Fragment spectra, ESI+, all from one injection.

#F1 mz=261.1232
strong (>30%): 70.0657 [C4H8N+ pyrrolinium (proline/pyrrolidine immonium)] 107.0494 [C7H7O+ hydroxybenzyl] 136.0756 [C8H10NO+ tyrosine immonium] 261.1240 [C14H17N2O3+ precursor]
medium (5-30%): 98.0602 [C5H8NO+] 131.0016 149.0118 154.0735 155.0815 [C7H11N2O2+] 223.0492
-> C14H16N2O3, seen as [M+H]+. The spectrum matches cyclo(tyrosyl-prolyl), O=C1C(Cc2ccc(O)cc2)N=C(O)C2CCCN12 (MSI level 2). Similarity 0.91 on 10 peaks. It comes off at 201 s.

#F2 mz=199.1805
strong (>30%): 74.0970 [C4H12N+] 100.0761 [C5H10NO+ (C6H13N lost)]
medium (5-30%): 83.0859 [C6H11+] 199.1806 [C11H23N2O+ precursor]
weak (<5%): 72.0447 [C3H6NO+] 142.9815 154.9812
-> Likely formula C11H22N2O ([M+H]+, ion C11H23N2O+). Class: Organic carbonic acids and derivatives. Estimated probability 0.96. It comes off at 208 s.
Candidates for C11H22N2O [M+H]+, with the chance of each: 20% 3-cyclohexyl-1,1-diethylurea, CCN(CC)C(=O)NC1CCCCC1; 80% not listed

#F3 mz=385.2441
strong (>30%): 70.0657 [C4H8N+] 215.1387 [C10H19N2O3+]
medium (5-30%): 86.0969 [C5H12N+] 127.0866 [C6H11N2O+] 155.0813 [C7H11N2O2+] 169.1335 [C9H17N2O+] 272.1601 [C12H22N3O4+]
weak (<5%): 143.1186 171.1129 215.1626
-> Likely formula C18H32N4O5 ([M+H]+, ion C18H33N4O5+). Estimated probability 0.98. It comes off at 209 s.
Candidates for C18H32N4O5 [M+H]+, with the chance of each: 11% CC(C)CC(N)C(=O)NCC(=O)N1CCCC1C(=O)NC(C(=O)O)C(C)C (in silico); 9% CCC(C)C(N)C(=O)NCC(=O)N1CCCC1C(=O)NC(C(=O)O)C(C)C (in silico); 80% not listed

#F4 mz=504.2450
strong (>30%): 70.0657 [C4H8N+] 147.0764 [C5H11N2O3+] 244.1291 [C10H18N3O4+]
medium (5-30%): 130.0500 [C5H8NO3+] 136.0756 [C8H10NO+] 218.7507 227.1017 233.1281 [C13H17N2O2+] 303.3156
weak (<5%): 67.9034
-> Likely formula C24H33N5O7 ([M+H]+, ion C24H34N5O7+). Estimated probability 0.99. It comes off at 212 s.
Candidates for C24H33N5O7 [M+H]+, with the chance of each: 23% NC(=O)CCC(NC(=O)C1CCCN1C(=O)C(Cc1ccc(O)cc1)NC(=O)C1CCCN1)C(=O)O (in silico); 77% not listed

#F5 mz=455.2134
strong (>30%): 70.0657 [C4H8N+] 215.1389 [C10H19N2O3+]
medium (5-30%): 84.0448 [C4H6NO+] 169.1336 [C9H17N2O+]
weak (<5%): 80.0477 102.0552 138.1195 195.0750 219.8755 292.1296
-> The ion is C20H31N4O8+. Estimated probability 0.96. It comes off at 216 s.

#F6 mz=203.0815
strong (>30%): 171.0552 [C10H7N2O+ (CH4O lost)] 203.0828 [C11H11N2O2+ precursor]
weak (<5%): 93.8856 130.8263 159.8119
-> Likely formula C11H10N2O2 ([M+H]+, ion C11H11N2O2+). Estimated probability 0.92. It comes off at 231 s.

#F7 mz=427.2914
strong (>30%): 70.0657 [C4H8N+] 215.1390 [C10H19N2O3+]
medium (5-30%): 72.0814 [C4H10N+] 86.0969 [C5H12N+] 181.1863 185.1637 217.9089 326.9008
-> Likely formula C21H38N4O5 ([M+H]+, ion C21H39N4O5+). Class: Polypeptides. Estimated probability 0.98. It comes off at 243 s.
Candidates for C21H38N4O5 [M+H]+, with the chance of each: 15% CC(C)CC(NC(=O)C(N)C(C)C)C(=O)N1CCCC1C(=O)NC(C(=O)O)C(C)C; 7% CCC(C)C(NC(=O)C(N)C(C)C)C(=O)N1CCCC1C(=O)NC(C(=O)O)C(C)C (in silico); 78% not listed

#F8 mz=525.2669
strong (>30%): 70.0657 [C4H8N+] 147.0762 [C5H11N2O3+] 244.1295 [C10H18N3O4+]
medium (5-30%): 86.0969 [C5H12N+] 127.9206 130.0502 [C5H8NO3+] 143.1605 220.2727 227.1049 [C11H11N6+] 267.0319
-> The ion is C23H37N6O8+. Estimated probability 0.94. It comes off at 244 s.

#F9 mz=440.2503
strong (>30%): 70.0657 [C4H8N+] 147.0764 [C5H11N2O3+] 244.1292 [C10H18N3O4+]
medium (5-30%): 72.0812 [C4H10N+] 130.0501 [C5H8NO3+] 169.1336 [C9H17N2O+] 219.1315 227.1027 [C10H15N2O4+]
weak (<5%): 101.0710 [C4H9N2O+] 135.1652
-> Likely formula C20H33N5O6 ([M+H]+, ion C20H34N5O6+). Class: Polypeptides. Estimated probability 0.99. It comes off at 247 s.
Candidates for C20H33N5O6 [M+H]+, with the chance of each: 22% CC(C)C(NC(=O)C1CCCN1)C(=O)N1CCCC1C(=O)NC(CCC(N)=O)C(=O)O (in silico); 78% not listed

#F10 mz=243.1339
strong (>30%): 84.0449 [C4H6NO+] 86.0969 [C5H12N+] 132.1021 [C6H14NO2+]
medium (5-30%): 141.0662 [C6H9N2O2+] 197.1285 [C10H17N2O2+ (CH2O2 lost)] 210.9911
weak (<5%): 129.0657 [C5H9N2O2+] 161.9653 168.9807 243.1336 [C11H19N2O4+ precursor]
-> The ion is C11H19N2O4+. Estimated probability 1.00. It comes off at 253 s.

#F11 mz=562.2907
strong (>30%): 70.0658 [C4H8N+] 104.0532 [C4H10NS+] 229.1546 [C11H21N2O3+]
medium (5-30%): 56.0503 [C3H6N+] 130.0862 [C6H12NO2+] 185.0914 203.1014 224.1866 [C11H22N5+] 391.7589
weak (<5%): 219.1473
-> Likely formula C24H43N5O8S ([M+H]+, ion C24H44N5O8S+). Estimated probability 0.94. It comes off at 258 s.
Candidates for C24H43N5O8S [M+H]+, with the chance of each: 7% CSCCC(NC(=O)C(NC(=O)C(N)C(C)O)C(C)O)C(=O)N1CCCC1C(=O)NC(CC(C)C)C(=O)O (in silico); 5% CCC(C)C(NC(=O)C1CCCN1C(=O)C(CCSC)NC(=O)C(NC(=O)C(N)C(C)O)C(C)O)C(=O)O (in silico); 88% not listed

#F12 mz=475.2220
strong (>30%): 70.0657 [C4H8N+] 229.1545 [C11H21N2O3+]
medium (5-30%): 56.0502 [C3H6N+] 171.0764 [C7H11N2O3+] 219.0794
weak (<5%): 104.0529 153.0661 183.1497 229.1288 303.3373
-> Likely formula C20H34N4O7S ([M+H]+, ion C20H35N4O7S+). Estimated probability 1.00. It comes off at 260 s.
Candidates for C20H34N4O7S [M+H]+, with the chance of each: 8% CCC(C)C(NC(=O)C1CCCN1C(=O)C(CCSC)NC(=O)C(N)CC(=O)O)C(=O)O (in silico); 4% CSCCC(NC(=O)C(N)CC(=O)O)C(=O)N1CCCC1C(=O)NC(CC(C)C)C(=O)O (in silico); 88% not listed

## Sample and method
MS platform: Q Exactive HF
Preparation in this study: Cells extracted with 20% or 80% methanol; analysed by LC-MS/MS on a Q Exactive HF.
Extract: 20% methanol
Medium: BG11
Run type: medium control
Dataset: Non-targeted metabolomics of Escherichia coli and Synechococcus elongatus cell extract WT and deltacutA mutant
Tags: CutA, PII-like
Repository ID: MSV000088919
